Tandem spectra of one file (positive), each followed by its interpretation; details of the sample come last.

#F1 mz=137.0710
strong (>30%): 137.071 [C7H9N2O+ (precursor)]
medium (5-30%): 109.076 [C6H9N2+ loss of CO]
weak (<5%): 94.065 [C6H8N+ loss of HNCO] 110.060 [C6H8NO+ loss of HCN] 95.061 [C5H7N2+ loss of C2H2O] 82.065 [C5H8N+ loss of C2HNO] 92.058 80.050 [C5H6N+ loss of C2H3NO] 106.073 91.054 96.044 122.084 81.070
Call: Composition C7H9N2O+; not identified further. RT = 0.8 min

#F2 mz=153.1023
strong (>30%): 153.102 [C8H13N2O+ (precursor)]
medium (5-30%): 84.081 [C5H10N+ loss of C3H3NO] 111.063
weak (<5%): 110.060 [C6H8NO+ loss of C2H5N] 136.076 [C8H10NO+ loss of NH3] 138.079 [C7H10N2O+•] 111.056 [C5H7N2O+ loss of C3H6] 108.081 [C7H10N+ loss of CH3NO] 95.049 [C6H7O+ loss of C2H6N2] 125.071 [C6H9N2O+ loss of C2H4] 112.076 [C6H10NO+ loss of C2H3N] 125.107 [C7H13N2+ loss of CO] 136.039 135.055 135.064 111.092 [C6H11N2+ loss of C2H2O] 82.065 [C5H8N+ loss of C3H5NO] 135.092 [C8H11N2+ loss of H2O]
Call: Composition C8H13N2O+; not identified further. RT = 0.7 min

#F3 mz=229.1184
strong (>30%): 116.071 [C5H10NO2+] 86.097 [C5H12N+]
medium (5-30%): 183.113 [C9H15N2O2+ loss of CH2O2] 84.045 [C4H6NO+] 118.086 [C5H12NO2+] 98.060 [C5H8NO+]
weak (<5%): 229.120 [C10H17N2O4+ (precursor)] 126.055 138.091 155.118
Call: C10H17N2O4+; most likely C10H16N2O4 as [M+H]+. No structure assigned. Likely class: Carboxylic acids and derivatives. RT = 0.9 min.
Structure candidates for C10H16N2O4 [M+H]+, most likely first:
Pyroglutamylvaline, CC(C)C(NC(=O)C1CCC(=O)N1)C(=O)O 24%
Hydroxyprolyl-Proline, O=C(O)C1CCCN1C(=O)C1CC(O)CN1 3%
CC(C)C(N)C(=O)N1C(=O)CCC1C(=O)O 3%
none of these 70%

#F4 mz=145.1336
strong (>30%): 88.112 [C5H14N+ loss of C2H3NO]
medium (5-30%): 145.134 [C7H17N2O+ (precursor)] 122.019
weak (<5%): 121.966 84.960 100.112 86.060
Call: C7H17N2O+; most likely C7H16N2O as [M+H]+. No structure assigned. RT = 0.8 min.
Structure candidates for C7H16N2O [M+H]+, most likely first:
2-amino-N-(3-methylbutyl)acetamide, CC(C)CCNC(=O)CN (in silico) 4%
2-amino-N-(2-methylbutyl)acetamide, CCC(C)CNC(=O)CN (in silico) 4%
2-amino-N-pentylacetamide, CCCCCNC(=O)CN (in silico) 3%
none of these 89%

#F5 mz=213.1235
strong (>30%): 213.123 [C10H17N2O3+ (precursor)] 167.118 [C9H15N2O+ loss of CH2O2]
medium (5-30%): 86.060 [C4H8NO+] 139.123 [C8H15N2+ loss of C2H2O3] 129.102 [C6H13N2O+ loss of C4H4O2] 185.129 [C9H17N2O2+ loss of CO] 195.112 [C10H15N2O2+ loss of H2O] 114.055 [C5H8NO2+ loss of C5H9NO] 100.076 [C5H10NO+] 86.097 [C5H12N+]
weak (<5%): 88.076 [C4H10NO+] 195.076 112.076 [C6H10NO+] 167.082 [C8H11N2O2+ loss of C2H6O] 98.060 [C5H8NO+] 168.102 [C9H14NO2+ loss of CH3NO] 84.081 [C5H10N+] 196.109
Call: C10H17N2O3+; most likely C10H16N2O3 as [M+H]+. No structure assigned. Likely class: Carboxylic acids and derivatives. RT = 0.7 min.
Structure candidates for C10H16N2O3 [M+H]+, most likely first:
staphyloamide B, CC(C)C1NC(=O)C2(O)CCCN2C1=O 21%
CC(C)C1NC(=O)C2C(O)CCN2C1=O 4%
CC(C)C1N=C(O)C2CCC(O)N2C1=O (in silico) 4%
none of these 71%

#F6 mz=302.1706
strong (>30%): 86.060 [C4H8NO+] 171.077 [C7H11N2O3+] 143.082 [C6H11N2O2+] 302.171 [C13H24N3O5+ (precursor)]
medium (5-30%): 102.091 [C5H12NO+] 86.097 [C5H12N+] 189.123 [C8H17N2O3+] 143.118 [C7H15N2O+] 123.117 [C9H15+] 185.165 [C10H21N2O+] 132.066 [C5H10NO3+]
weak (<5%): 132.102 [C6H14NO2+] 189.087 213.160 222.063
Call: C13H24N3O5+; most likely C13H23N3O5 as [M+H]+. No structure assigned. Likely class: Carboxylic acids and derivatives. RT = 0.8 min.
Structure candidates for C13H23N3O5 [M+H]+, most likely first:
CC(C)CC(NC(=O)CNC(=O)C1CC(O)CN1)C(=O)O (in silico) 10%
CCC(C)C(NC(=O)CNC(=O)C1CC(O)CN1)C(=O)O (in silico) 6%
none of these 84%

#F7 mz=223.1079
strong (>30%): 120.081 [C8H10N+ phenylalanine immonium] 166.086 [C9H12NO2+ (piece *NC(Cc1ccccc1)C(=O)O)]
medium (5-30%): 177.102 [C10H13N2O+ loss of CH2O2]
weak (<5%): 223.108 [C11H15N2O3+ (precursor)] 186.090 149.060 [C9H9O2+ (piece *C(Cc1ccccc1)C(=O)O)] 131.049 [C9H7O+ loss of C2H8N2O2]
Call: Glycyl-L-phenylalanine, C11H14N2O3, [M+H]+, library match (level 2). SMILES NCC(=O)NC(Cc1ccccc1)C(=O)O. Class: Carboxylic acids and derivatives. RT = 0.7 min

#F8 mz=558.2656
strong (>30%): 558.267 [C26H36N7O7+ (precursor)] 136.076 [C8H10NO+] 197.103 [C8H13N4O2+]
medium (5-30%): 214.130 [C8H16N5O2+] 395.204 [C17H27N6O5+] 232.141 [C8H18N5O3+] 140.082 [C6H10N3O+] 155.082 [C7H11N2O2+] 115.087 [C5H11N2O+] 345.145 [C18H21N2O5+]
weak (<5%): 172.108 [C7H14N3O2+] 112.087 [C5H10N3+] 138.066 [C6H8N3O+] 360.167 [C17H22N5O4+] 180.077 [C8H10N3O2+] 127.087 [C6H11N2O+] 152.082 [C7H10N3O+] 275.150
Call: C26H36N7O7+; most likely C26H35N7O7 as [M+H]+. No structure assigned. RT = 0.7 min.
Structure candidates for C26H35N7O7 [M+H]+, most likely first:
N=C(N)NCCCC(NC(=O)CN)C(=O)NC(Cc1ccc(O)cc1)C(=O)NC(Cc1ccc(O)cc1)C(=O)O (in silico) 13%
none of these 87%

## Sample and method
Organism: Homo sapiens
Mass spectrometer: Q Exactive
Material: tooth powder
Extract: methanol-water (1:1)
Method: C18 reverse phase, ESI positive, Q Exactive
Clinical group: no disease reported
Dataset: phase2 1000 teeth
